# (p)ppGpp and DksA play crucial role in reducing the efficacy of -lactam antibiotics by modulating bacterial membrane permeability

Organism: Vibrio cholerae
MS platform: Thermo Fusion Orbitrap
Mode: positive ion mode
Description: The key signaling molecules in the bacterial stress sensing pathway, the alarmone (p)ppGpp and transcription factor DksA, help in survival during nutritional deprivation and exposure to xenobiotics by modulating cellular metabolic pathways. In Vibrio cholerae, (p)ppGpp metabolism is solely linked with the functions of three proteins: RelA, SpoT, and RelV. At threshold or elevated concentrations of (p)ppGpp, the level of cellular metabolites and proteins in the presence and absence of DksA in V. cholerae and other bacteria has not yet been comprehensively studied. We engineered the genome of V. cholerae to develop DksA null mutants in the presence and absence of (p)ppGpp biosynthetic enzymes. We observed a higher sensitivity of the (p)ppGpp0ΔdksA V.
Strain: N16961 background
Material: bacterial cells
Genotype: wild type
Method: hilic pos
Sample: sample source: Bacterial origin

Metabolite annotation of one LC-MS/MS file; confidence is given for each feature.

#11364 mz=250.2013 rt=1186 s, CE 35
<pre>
* (57.034, 1000) = C3H5O+
* (59.050, 419) = C3H7O+
* (99.081, 74) = C6H11O+
* (115.076, 93) = C6H11O2+
* (157.123, 92) = C9H17O2+ (loss of C3H11NO2)
* (176.876, 209)
* (209.993, 57)
</pre>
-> Tentative composition C12H28NO4+.

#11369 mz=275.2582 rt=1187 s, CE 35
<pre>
* (57.070, 286) = C4H9+
* (59.049, 1000) = C3H7O+
* (69.070, 40) = C5H9+
* (71.086, 621) = C5H11+
* (85.102, 569) = C6H13+
* (114.893, 21)
* (117.091, 74) = C6H13O2+
* (135.102, 44) = C6H15O3+
</pre>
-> Ion C16H35O3+, likely [M+H]+ of C16H34O3; structure open.
Ranked candidates for C16H34O3 [M+H]+: 0.11 1-(1-decoxypropan-2-yloxy)propan-2-ol, CCCCCCCCCCOCC(C)OCC(C)O; 0.08 CC(C)CCCC(C)CCOCC(C)OCC(C)O (in silico); 0.81 not listed

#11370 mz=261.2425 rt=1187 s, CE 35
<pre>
* (54.010, 28)
* (57.070, 379) = C4H9+
* (59.049, 1000) = C3H7O+
* (71.086, 260) = C5H11+
* (85.102, 185) = C6H13+
* (103.076, 323) = C5H11O2+
* (112.896, 332)
* (146.071, 26)
* (149.174, 27)
* (154.029, 29)
* (160.902, 46)
* (227.962, 24)
</pre>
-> Ion C15H33O3+, likely [M+H]+ of C15H32O3; structure open.
Ranked candidates for C15H32O3 [M+H]+: 0.45 1-[2-(2-methoxyethoxy)ethoxy]decane, CCCCCCCCCCOCCOCCOC; 0.55 not listed

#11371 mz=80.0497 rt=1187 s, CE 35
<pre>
* (51.023, 8) = C4H3+ (loss of CH3N)
* (53.039, 73) = C4H5+ (loss of HCN)
* (63.998, 6)
* (80.050, 1000) = precursor
</pre>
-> The ion is C5H6N+.

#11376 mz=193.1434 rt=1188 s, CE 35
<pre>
* (57.034, 58) = C3H5O+
* (59.050, 1000) = C3H7O+
* (60.022, 34)
* (117.091, 41) = C6H13O2+ (loss of C3H8O2)
* (149.101, 36)
</pre>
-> Ion C9H21O4+, likely [M+H]+ of C9H20O4; structure open. Class: Organooxygen compounds.
Ranked candidates for C9H20O4 [M+H]+: 0.15 2-[2-(2-hydroxypropoxy)propoxy]propan-1-ol, CC(O)COC(C)COC(C)CO; 0.10 3-[3-(3-hydroxypropoxy)propoxy]propan-1-ol, OCCCOCCCOCCCO; 0.03 1-[2-(2-hydroxypropoxy)propoxy]propan-2-ol, CC(O)COCC(C)OCC(C)O; 0.72 not listed
